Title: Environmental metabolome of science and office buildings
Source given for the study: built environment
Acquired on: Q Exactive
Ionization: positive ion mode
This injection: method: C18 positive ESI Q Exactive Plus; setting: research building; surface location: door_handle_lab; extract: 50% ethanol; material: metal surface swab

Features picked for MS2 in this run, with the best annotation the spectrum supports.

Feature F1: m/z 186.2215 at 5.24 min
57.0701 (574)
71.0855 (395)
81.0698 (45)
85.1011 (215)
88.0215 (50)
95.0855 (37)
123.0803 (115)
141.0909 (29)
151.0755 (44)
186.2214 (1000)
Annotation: The ion is C12H28N+.
Peak formulas, by exact mass: 186.2214 C12H28N+ precursor; 85.1011 C6H13+ (loss of C6H15N); 71.0855 C5H11+ (loss of C7H17N); 57.0701 C4H9+ (loss of C8H19N)

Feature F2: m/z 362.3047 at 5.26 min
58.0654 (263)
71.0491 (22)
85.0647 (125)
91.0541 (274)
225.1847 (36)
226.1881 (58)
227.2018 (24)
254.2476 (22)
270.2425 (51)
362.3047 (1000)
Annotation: Likely formula C23H40NO2 ([M]+, ion C23H40NO2+).
Possible structures for C23H40NO2 [M]+ (probability): C[N+](C)(CCCCCCCCCCCCCC(=O)O)Cc1ccccc1: 0.25; something else: 0.75
Peak formulas, by exact mass: 362.3047 C23H40NO2+ precursor; 270.2425 C16H32NO2+ (loss of C7H8); 254.2476 C16H32NO+ (loss of C7H8O); 225.1847 C14H25O2+ (loss of C9H15N); 91.0541 C7H7+; 85.0647 C5H9O+; 71.0491 C4H7O+; 58.0654 C3H8N+

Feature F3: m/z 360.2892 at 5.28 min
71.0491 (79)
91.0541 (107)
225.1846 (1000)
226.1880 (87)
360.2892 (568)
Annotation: The ion is C23H38NO2+.
Peak formulas, by exact mass: 360.2892 C23H38NO2+ precursor; 225.1846 C14H25O2+ (loss of C9H13N); 91.0541 C7H7+; 71.0491 C4H7O+

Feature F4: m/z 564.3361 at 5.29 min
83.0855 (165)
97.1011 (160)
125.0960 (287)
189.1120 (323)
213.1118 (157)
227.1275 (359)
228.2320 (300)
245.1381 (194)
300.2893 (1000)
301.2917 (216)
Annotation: The ion is C27H50NO11+.
Peak formulas, by exact mass: 300.2893 C18H38NO2+; 245.1381 C12H21O5+; 228.2320 C14H30NO+; 227.1275 C12H19O4+; 213.1118 C11H17O4+; 189.1120 C9H17O4+; 125.0960 C8H13O+; 97.1011 C7H13+; 83.0855 C6H11+

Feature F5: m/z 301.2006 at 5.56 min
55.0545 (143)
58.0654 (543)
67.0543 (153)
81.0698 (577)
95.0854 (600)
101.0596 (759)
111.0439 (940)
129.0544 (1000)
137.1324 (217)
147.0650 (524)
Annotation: The ion is C16H29O5+.
Peak formulas, by exact mass: 147.0650 C6H11O4+ (loss of C10H18O); 137.1324 C10H17+ (loss of C6H12O5); 129.0544 C6H9O3+ (loss of C10H20O2); 111.0439 C6H7O2+ (loss of C10H22O3); 101.0596 C5H9O2+; 95.0854 C7H11+; 81.0698 C6H9+; 67.0543 C5H7+; 55.0545 C4H7+

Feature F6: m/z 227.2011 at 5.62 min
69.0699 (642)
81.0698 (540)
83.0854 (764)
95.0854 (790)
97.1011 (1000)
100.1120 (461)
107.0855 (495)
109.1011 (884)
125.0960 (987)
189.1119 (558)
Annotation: The ion is C14H27O2+.
Peak formulas, by exact mass: 125.0960 C8H13O+ (loss of C6H14O); 109.1011 C8H13+ (loss of C6H14O2); 107.0855 C8H11+ (loss of C6H16O2); 97.1011 C7H13+ (loss of C7H14O2); 95.0854 C7H11+ (loss of C7H16O2); 83.0854 C6H11+ (loss of C8H16O2); 81.0698 C6H9+ (loss of C8H18O2); 69.0699 C5H9+ (loss of C9H18O2)

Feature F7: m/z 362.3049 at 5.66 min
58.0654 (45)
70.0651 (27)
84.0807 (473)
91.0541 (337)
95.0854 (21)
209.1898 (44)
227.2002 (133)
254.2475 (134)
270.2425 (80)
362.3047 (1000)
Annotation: The ion is C23H40NO2+. Class: Benzene and substituted derivatives.
Peak formulas, by exact mass: 362.3047 C23H40NO2+ precursor; 270.2425 C16H32NO2+ (loss of C7H8); 254.2475 C16H32NO+ (loss of C7H8O); 227.2002 C14H27O2+ (loss of C9H13N); 209.1898 C14H25O+ (loss of C9H15NO); 95.0854 C7H11+; 91.0541 C7H7+; 84.0807 C5H10N+; 70.0651 C4H8N+; 58.0654 C3H8N+

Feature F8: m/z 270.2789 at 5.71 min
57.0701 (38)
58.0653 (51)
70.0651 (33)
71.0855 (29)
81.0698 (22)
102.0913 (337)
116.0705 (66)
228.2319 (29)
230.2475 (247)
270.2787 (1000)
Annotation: The ion is C17H36NO+.
Peak formulas, by exact mass: 270.2787 C17H36NO+ precursor; 230.2475 C14H32NO+ (loss of C3H4); 228.2319 C14H30NO+ (loss of C3H6); 81.0698 C6H9+ (loss of C11H27NO); 71.0855 C5H11+ (loss of C12H25NO); 57.0701 C4H9+

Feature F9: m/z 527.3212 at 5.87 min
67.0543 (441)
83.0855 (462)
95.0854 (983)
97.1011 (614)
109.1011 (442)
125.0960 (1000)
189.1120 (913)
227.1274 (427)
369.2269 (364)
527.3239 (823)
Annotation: Level 4: C28H47O9+.
Peak formulas, by exact mass: 527.3239 C28H47O9+ precursor; 369.2269 C20H33O6+ (loss of C8H14O3); 227.1274 C12H19O4+; 189.1120 C9H17O4+; 125.0960 C8H13O+; 109.1011 C8H13+; 97.1011 C7H13+; 95.0854 C7H11+; 83.0855 C6H11+; 67.0543 C5H7+

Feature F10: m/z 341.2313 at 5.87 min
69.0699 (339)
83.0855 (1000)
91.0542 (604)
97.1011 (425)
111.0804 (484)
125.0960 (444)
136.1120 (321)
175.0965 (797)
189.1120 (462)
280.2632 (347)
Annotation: Tentative composition C19H33O5+. Another ion of the same compound would help confirm this.
Peak formulas, by exact mass: 189.1120 C9H17O4+ (loss of C10H16O); 175.0965 C8H15O4+ (loss of C11H18O); 125.0960 C8H13O+; 111.0804 C7H11O+; 97.1011 C7H13+; 91.0542 C7H7+; 83.0855 C6H11+; 69.0699 C5H9+

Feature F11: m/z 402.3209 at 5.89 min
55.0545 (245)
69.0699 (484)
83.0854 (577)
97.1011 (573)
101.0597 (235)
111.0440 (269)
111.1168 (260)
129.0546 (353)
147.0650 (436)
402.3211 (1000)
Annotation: Tentative composition C22H44NO5+.
Peak formulas, by exact mass: 402.3211 C22H44NO5+ precursor; 147.0650 C6H11O4+; 129.0546 C6H9O3+; 111.1168 C8H15+; 111.0440 C6H7O2+; 101.0597 C5H9O2+; 97.1011 C7H13+; 83.0854 C6H11+; 69.0699 C5H9+; 55.0545 C4H7+

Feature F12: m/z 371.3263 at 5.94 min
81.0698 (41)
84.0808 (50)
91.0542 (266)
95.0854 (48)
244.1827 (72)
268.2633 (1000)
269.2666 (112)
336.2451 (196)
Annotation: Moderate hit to Myristamidopropyl betaine, C(CCCCCCCCCCCC)C(=O)NCCC[N+](C)(C)CC(=O)O; C21H43N2O3 as [M]+. The formula is firmer than the structure. Branching and double-bond position are not determined by this spectrum.
Peak formulas, by exact mass: 268.2633 C17H34NO+ (loss of C4H9NO2); 95.0854 C7H11+; 81.0698 C6H9+

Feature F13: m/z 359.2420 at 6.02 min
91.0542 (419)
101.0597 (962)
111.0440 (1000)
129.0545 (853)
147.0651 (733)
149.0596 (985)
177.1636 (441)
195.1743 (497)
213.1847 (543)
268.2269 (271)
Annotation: Likely formula C19H34O6 ([M+H]+, ion C19H35O6+).
Peak formulas, by exact mass: 213.1847 C13H25O2+ (loss of C6H10O4); 195.1743 C13H23O+ (loss of C6H12O5); 177.1636 C13H21+ (loss of C6H14O6); 149.0596 C9H9O2+; 147.0651 C6H11O4+; 129.0545 C6H9O3+; 111.0440 C6H7O2+; 101.0597 C5H9O2+; 91.0542 C7H7+

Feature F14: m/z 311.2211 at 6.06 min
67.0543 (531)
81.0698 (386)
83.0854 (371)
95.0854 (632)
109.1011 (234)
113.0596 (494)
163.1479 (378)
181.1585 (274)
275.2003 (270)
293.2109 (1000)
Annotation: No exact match. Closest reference: FA 18:2;O ([M+H]+ 297.2424), shifted by +13.9793 (+O -H2). That gives C18H30O4 ([M+H]+). The link is tentative.
Peak formulas, by exact mass: 293.2109 C18H29O3+ (loss of H2O); 275.2003 C18H27O2+ (loss of 2 H2O); 181.1585 C12H21O+ (loss of C6H10O3); 163.1479 C12H19+ (loss of C6H12O4); 113.0596 C6H9O2+ (loss of C12H22O2); 109.1011 C8H13+; 95.0854 C7H11+; 83.0854 C6H11+; 81.0698 C6H9+; 67.0543 C5H7+

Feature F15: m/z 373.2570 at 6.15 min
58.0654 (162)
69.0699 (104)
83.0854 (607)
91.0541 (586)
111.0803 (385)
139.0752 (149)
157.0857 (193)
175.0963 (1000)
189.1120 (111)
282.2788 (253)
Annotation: Likely formula C20H36O6 ([M+H]+, ion C20H37O6+).
Possible structures for C20H36O6 [M+H]+ (probability): O=C(O)CCCCCCCCCCCOC(=O)CCCCCCC(=O)O (in silico): 0.09; CCCCCCCCCCC(OC(=O)CCCCCCC(=O)O)C(=O)O (in silico): 0.03; something else: 0.88
Peak formulas, by exact mass: 189.1120 C9H17O4+ (loss of C11H20O2); 175.0963 C8H15O4+ (loss of C12H22O2); 157.0857 C8H13O3+; 139.0752 C8H11O2+; 111.0803 C7H11O+; 91.0541 C7H7+; 83.0854 C6H11+; 69.0699 C5H9+

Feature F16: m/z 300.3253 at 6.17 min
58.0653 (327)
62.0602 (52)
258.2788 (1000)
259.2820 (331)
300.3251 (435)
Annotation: The ion is C19H42NO+.
Possible structures for C19H42NO [M]+ (probability): 2-hydroxypropyl-dimethyl-tetradecylazanium, CCCCCCCCCCCCCC[N+](C)(C)CC(C)O: 0.19; something else: 0.81
Peak formulas, by exact mass: 300.3251 C19H42NO+ precursor; 258.2788 C16H36NO+ (loss of C3H6); 62.0602 C2H8NO+; 58.0653 C3H8N+

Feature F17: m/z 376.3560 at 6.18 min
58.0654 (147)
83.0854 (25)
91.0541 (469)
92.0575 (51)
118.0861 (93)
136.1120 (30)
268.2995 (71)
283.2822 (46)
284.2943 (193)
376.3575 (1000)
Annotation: Likely formula C25H46NO ([M]+, ion C25H46NO+).
Possible structures for C25H46NO [M]+ (probability): C[N+](C)(CCCCCCCCCCCCCCCCO)Cc1ccccc1 (in silico): 0.18; something else: 0.82
Peak formulas, by exact mass: 376.3575 C25H46NO+ precursor; 284.2943 C18H38NO+ (loss of C7H8); 268.2995 C18H38N+ (loss of C7H8O); 136.1120 C9H14N+; 91.0541 C7H7+; 83.0854 C6H11+; 58.0654 C3H8N+

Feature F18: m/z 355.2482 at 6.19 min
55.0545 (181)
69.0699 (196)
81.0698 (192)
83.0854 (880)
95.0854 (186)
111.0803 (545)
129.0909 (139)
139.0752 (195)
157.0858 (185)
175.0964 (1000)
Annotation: The ion is C20H35O5+.
Peak formulas, by exact mass: 175.0964 C8H15O4+ (loss of C12H20O); 157.0858 C8H13O3+ (loss of C12H22O2); 139.0752 C8H11O2+; 129.0909 C7H13O2+; 111.0803 C7H11O+; 95.0854 C7H11+; 83.0854 C6H11+; 81.0698 C6H9+; 69.0699 C5H9+; 55.0545 C4H7+

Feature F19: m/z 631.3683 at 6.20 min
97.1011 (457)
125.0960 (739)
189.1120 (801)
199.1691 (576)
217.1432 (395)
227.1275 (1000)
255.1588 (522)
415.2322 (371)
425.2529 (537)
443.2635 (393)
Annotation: The ion is C32H55O12+. Class: Glycerolipids.
Peak formulas, by exact mass: 443.2635 C23H39O8+ (loss of C9H16O4); 425.2529 C23H37O7+; 415.2322 C21H35O8+; 255.1588 C14H23O4+; 227.1275 C12H19O4+; 217.1432 C11H21O4+; 199.1691 C12H23O2+; 189.1120 C9H17O4+; 125.0960 C8H13O+; 97.1011 C7H13+

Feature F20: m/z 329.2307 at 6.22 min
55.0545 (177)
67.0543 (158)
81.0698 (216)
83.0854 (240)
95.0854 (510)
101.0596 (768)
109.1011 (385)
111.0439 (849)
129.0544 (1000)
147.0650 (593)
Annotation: The ion is C18H33O5+.
Peak formulas, by exact mass: 147.0650 C6H11O4+ (loss of C12H22O); 129.0544 C6H9O3+; 111.0439 C6H7O2+; 109.1011 C8H13+; 101.0596 C5H9O2+; 95.0854 C7H11+; 83.0854 C6H11+; 81.0698 C6H9+; 67.0543 C5H7+; 55.0545 C4H7+

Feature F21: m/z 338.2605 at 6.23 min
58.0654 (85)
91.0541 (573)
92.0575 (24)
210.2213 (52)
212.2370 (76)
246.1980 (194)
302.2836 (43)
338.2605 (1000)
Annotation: The ion is C21H37ClN+. Class: Benzene and substituted derivatives.
Peak formulas, by exact mass: 338.2605 C21H37ClN+ precursor; 302.2836 C21H36N+ (loss of HCl); 246.1980 C14H29ClN+ (loss of C7H8); 212.2370 C14H30N+ (loss of C7H7Cl); 210.2213 C14H28N+ (loss of C7H9Cl); 91.0541 C7H7+; 58.0654 C3H8N+

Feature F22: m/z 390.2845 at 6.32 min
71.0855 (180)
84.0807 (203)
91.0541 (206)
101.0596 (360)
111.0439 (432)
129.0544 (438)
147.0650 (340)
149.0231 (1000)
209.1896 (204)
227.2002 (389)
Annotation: The ion is C20H40NO6+. Class: Fatty Acyls.
Peak formulas, by exact mass: 227.2002 C14H27O2+ (loss of C6H13NO4); 209.1896 C14H25O+ (loss of C6H15NO5); 149.0231 C8H5O3+; 147.0650 C6H11O4+; 129.0544 C6H9O3+; 111.0439 C6H7O2+; 101.0596 C5H9O2+; 91.0541 C7H7+; 71.0855 C5H11+

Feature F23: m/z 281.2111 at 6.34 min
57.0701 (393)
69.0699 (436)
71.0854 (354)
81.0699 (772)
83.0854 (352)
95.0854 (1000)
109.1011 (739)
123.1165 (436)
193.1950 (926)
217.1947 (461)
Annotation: The ion is C17H29O3+.
Peak formulas, by exact mass: 217.1947 C16H25+ (loss of CH2O2 + H2O); 193.1950 C14H25+ (loss of C3H4O3); 123.1165 C9H15+ (loss of C8H14O3); 109.1011 C8H13+ (loss of C9H16O3); 95.0854 C7H11+ (loss of C10H18O3); 83.0854 C6H11+ (loss of C11H18O3); 81.0699 C6H9+; 71.0854 C5H11+; 69.0699 C5H9+; 57.0701 C4H9+

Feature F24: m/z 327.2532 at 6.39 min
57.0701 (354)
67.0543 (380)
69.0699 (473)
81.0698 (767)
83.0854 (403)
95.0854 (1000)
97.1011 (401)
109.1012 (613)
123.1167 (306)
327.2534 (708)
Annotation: The ion is C19H35O4+.
Peak formulas, by exact mass: 327.2534 C19H35O4+ precursor; 123.1167 C9H15+; 109.1012 C8H13+; 97.1011 C7H13+; 95.0854 C7H11+; 83.0854 C6H11+; 81.0698 C6H9+; 69.0699 C5H9+; 67.0543 C5H7+; 57.0701 C4H9+

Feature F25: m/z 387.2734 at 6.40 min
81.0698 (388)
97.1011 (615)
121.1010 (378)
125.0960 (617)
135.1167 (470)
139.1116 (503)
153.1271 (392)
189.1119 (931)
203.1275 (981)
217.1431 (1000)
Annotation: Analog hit: 16-hydroxypalmitic acid | O=C(O)CCCCCCCCCCCCCCCO | [M+H-H2O]+ | delta +132.0423 | +C5H8O4. That gives C21H39O6+. The formula is firmer than the structure.
Peak formulas, by exact mass: 217.1431 C11H21O4+ (loss of C10H18O2); 203.1275 C10H19O4+ (loss of C11H20O2); 189.1119 C9H17O4+ (loss of C12H22O2); 153.1271 C10H17O+; 139.1116 C9H15O+; 135.1167 C10H15+; 125.0960 C8H13O+; 121.1010 C9H13+; 97.1011 C7H13+; 81.0698 C6H9+

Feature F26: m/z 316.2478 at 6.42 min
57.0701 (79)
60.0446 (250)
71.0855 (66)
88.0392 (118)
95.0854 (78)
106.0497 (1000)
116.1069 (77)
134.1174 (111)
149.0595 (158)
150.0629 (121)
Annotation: [M+H]+ of C17H33NO4; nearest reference CCCCCCCCCCCCCC(=O)NC(CO)C(=O)O, or a close isomer. Chain isomers are possible.
Peak formulas, by exact mass: 106.0497 C3H8NO3+; 95.0854 C7H11+; 88.0392 C3H6NO2+; 71.0855 C5H11+; 60.0446 C2H6NO+; 57.0701 C4H9+

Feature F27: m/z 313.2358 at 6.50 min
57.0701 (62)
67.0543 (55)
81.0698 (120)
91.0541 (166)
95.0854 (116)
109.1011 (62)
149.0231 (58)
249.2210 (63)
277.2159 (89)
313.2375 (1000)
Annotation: The ion is C18H33O4+.
Peak formulas, by exact mass: 313.2375 C18H33O4+ precursor; 277.2159 C18H29O2+ (loss of 2 H2O); 249.2210 C17H29O+ (loss of CH2O2 + H2O); 109.1011 C8H13+; 95.0854 C7H11+; 91.0541 C7H7+; 81.0698 C6H9+; 67.0543 C5H7+; 57.0701 C4H9+

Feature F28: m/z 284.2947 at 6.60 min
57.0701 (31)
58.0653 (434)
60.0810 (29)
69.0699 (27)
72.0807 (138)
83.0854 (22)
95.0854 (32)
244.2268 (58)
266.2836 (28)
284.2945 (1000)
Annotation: Tentative composition C18H38NO+. May be an in-source fragment.
Peak formulas, by exact mass: 284.2945 C18H38NO+ precursor; 266.2836 C18H36N+ (loss of H2O); 95.0854 C7H11+ (loss of C11H27NO); 83.0854 C6H11+; 72.0807 C4H10N+; 69.0699 C5H9+; 60.0810 C3H10N+; 58.0653 C3H8N+; 57.0701 C4H9+

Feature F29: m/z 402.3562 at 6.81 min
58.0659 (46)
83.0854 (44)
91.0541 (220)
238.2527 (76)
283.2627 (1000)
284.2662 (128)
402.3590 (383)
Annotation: The ion is C23H48NO4+.
Possible structures for C23H48NO4 [M]+ (probability): 2-hexadecanoyloxyethyl-bis(2-hydroxyethyl)-methylazanium, CCCCCCCCCCCCCCCC(=O)OCC[N+](C)(CCO)CCO: 0.37; something else: 0.63
Peak formulas, by exact mass: 402.3590 C23H48NO4+ precursor; 283.2627 C18H35O2+ (loss of C5H13NO2); 238.2527 C16H32N+ (loss of C7H16O4); 91.0541 C7H7+; 83.0854 C6H11+; 58.0659 C3H8N+

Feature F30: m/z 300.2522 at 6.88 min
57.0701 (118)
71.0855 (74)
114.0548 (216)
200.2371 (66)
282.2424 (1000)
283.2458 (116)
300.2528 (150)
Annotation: Likely formula C17H33NO3 ([M+H]+, ion C17H34NO3+).
Possible structures for C17H33NO3 [M+H]+ (probability): CCCCCCCCCCCCN(C)C(=O)CCC(=O)O (in silico): 0.12; CCCCCCCCCCCCCNC(=O)CCC(=O)O (in silico): 0.03; something else: 0.85
Peak formulas, by exact mass: 300.2528 C17H34NO3+ precursor; 282.2424 C17H32NO2+ (loss of H2O); 200.2371 C13H30N+ (loss of C4H4O3); 114.0548 C5H8NO2+ (loss of C12H26O); 71.0855 C5H11+; 57.0701 C4H9+

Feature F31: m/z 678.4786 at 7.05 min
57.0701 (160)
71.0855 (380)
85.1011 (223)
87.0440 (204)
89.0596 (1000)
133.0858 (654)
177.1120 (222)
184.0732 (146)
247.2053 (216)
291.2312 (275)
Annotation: The ion is C35H68NO11+.
Peak formulas, by exact mass: 291.2312 C19H31O2+; 247.2053 C17H27O+; 184.0732 C9H12O4+•; 177.1120 C8H17O4+; 133.0858 C6H13O3+; 89.0596 C4H9O2+; 87.0440 C4H7O2+; 85.1011 C6H13+; 71.0855 C5H11+; 57.0701 C4H9+

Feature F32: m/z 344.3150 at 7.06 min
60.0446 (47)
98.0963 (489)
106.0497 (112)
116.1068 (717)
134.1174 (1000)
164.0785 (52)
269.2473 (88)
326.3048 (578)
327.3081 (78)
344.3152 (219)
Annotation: Likely formula C20H41NO3 ([M+H]+, ion C20H42NO3+).
Possible structures for C20H41NO3 [M+H]+ (probability): N,N-bis(2-hydroxypropyl)tetradecanamide, CCCCCCCCCCCCCC(=O)N(CC(C)O)CC(C)O: 0.48; something else: 0.52
Peak formulas, by exact mass: 344.3152 C20H42NO3+ precursor; 326.3048 C20H40NO2+ (loss of H2O); 269.2473 C17H33O2+ (loss of C3H9NO); 134.1174 C6H16NO2+; 116.1068 C6H14NO+; 106.0497 C3H8NO3+; 98.0963 C6H12N+; 60.0446 C2H6NO+

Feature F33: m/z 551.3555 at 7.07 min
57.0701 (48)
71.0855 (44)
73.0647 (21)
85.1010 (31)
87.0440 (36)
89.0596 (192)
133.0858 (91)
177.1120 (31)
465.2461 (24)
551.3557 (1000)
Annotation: Likely formula C29H52O8 ([M+Na]+, ion C29H52NaO8+).
Possible structures for C29H52O8 [M+Na]+ (probability): CCCCCCC(C)(C)c1ccc(OCCOCCOCCOCCOCCOCCOCCO)cc1: 0.36; CCCCCCCCCc1ccc(OCCOCCOCCOCCOCCOCCOCCO)cc1: 0.05; something else: 0.59
Peak formulas, by exact mass: 551.3557 C29H52NaO8+ precursor; 465.2461 C23H38NaO8+ (loss of C6H14); 87.0440 C4H7O2+; 85.1010 C6H13+; 73.0647 C4H9O+; 71.0855 C5H11+; 57.0701 C4H9+

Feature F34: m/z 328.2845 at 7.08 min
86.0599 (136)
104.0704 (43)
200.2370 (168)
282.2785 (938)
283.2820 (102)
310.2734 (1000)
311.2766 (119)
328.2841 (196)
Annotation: Likely formula C19H37NO3 ([M+H]+, ion C19H38NO3+).
Peak formulas, by exact mass: 328.2841 C19H38NO3+ precursor; 310.2734 C19H36NO2+ (loss of H2O); 282.2785 C18H36NO+ (loss of CH2O2); 200.2370 C13H30N+ (loss of C6H8O3); 104.0704 C4H10NO2+; 86.0599 C4H8NO+

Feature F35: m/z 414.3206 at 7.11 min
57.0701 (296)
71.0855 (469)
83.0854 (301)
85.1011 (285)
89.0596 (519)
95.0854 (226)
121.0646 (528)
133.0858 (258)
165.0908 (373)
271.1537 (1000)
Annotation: Likely formula C23H40O5 ([M+NH4]+, ion C23H44NO5+).
Possible structures for C23H40O5 [M+NH4]+ (probability): CCCCCCC(C)(C)c1ccc(OCCOCCOCCOCCO)cc1: 0.30; nonoxynol 4, CCCCCCCCCc1ccc(OCCOCCOCCOCCO)cc1: 0.19; something else: 0.51
Peak formulas, by exact mass: 271.1537 C14H23O5+ (loss of C9H21N); 165.0908 C10H13O2+; 121.0646 C8H9O+; 95.0854 C7H11+; 85.1011 C6H13+; 83.0854 C6H11+; 71.0855 C5H11+; 57.0701 C4H9+

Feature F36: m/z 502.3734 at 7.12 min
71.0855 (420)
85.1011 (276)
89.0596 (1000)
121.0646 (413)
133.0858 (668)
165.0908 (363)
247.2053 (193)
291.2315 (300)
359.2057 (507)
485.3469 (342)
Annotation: The ion is C27H52NO7+.
Peak formulas, by exact mass: 485.3469 C27H49O7+ (loss of NH3); 359.2057 C18H31O7+ (loss of C9H21N); 247.2053 C17H27O+; 165.0908 C10H13O2+; 121.0646 C8H9O+; 85.1011 C6H13+; 71.0855 C5H11+

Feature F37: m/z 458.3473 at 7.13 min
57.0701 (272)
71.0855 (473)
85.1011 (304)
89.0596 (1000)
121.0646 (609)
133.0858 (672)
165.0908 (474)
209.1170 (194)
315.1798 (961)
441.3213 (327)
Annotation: The ion is C25H48NO6+.
Peak formulas, by exact mass: 441.3213 C25H45O6+ (loss of NH3); 315.1798 C16H27O6+ (loss of C9H21N); 209.1170 C12H17O3+; 165.0908 C10H13O2+; 121.0646 C8H9O+; 85.1011 C6H13+; 71.0855 C5H11+; 57.0701 C4H9+

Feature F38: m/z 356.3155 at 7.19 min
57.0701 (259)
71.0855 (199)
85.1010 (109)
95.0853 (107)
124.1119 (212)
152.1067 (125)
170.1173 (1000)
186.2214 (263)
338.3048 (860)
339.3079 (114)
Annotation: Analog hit: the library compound | CCCCCCCCCCCCNCCCCCC(=O)O | [M+H]+ | delta +56.0262 | +C3H4O. Ion C21H42NO3+, neutral C21H41NO3. The formula is firmer than the structure.
Peak formulas, by exact mass: 338.3048 C21H40NO2+ (loss of H2O); 186.2214 C12H28N+ (loss of C9H14O3); 170.1173 C9H16NO2+ (loss of C12H26O); 152.1067 C9H14NO+; 85.1010 C6H13+; 71.0855 C5H11+; 57.0701 C4H9+
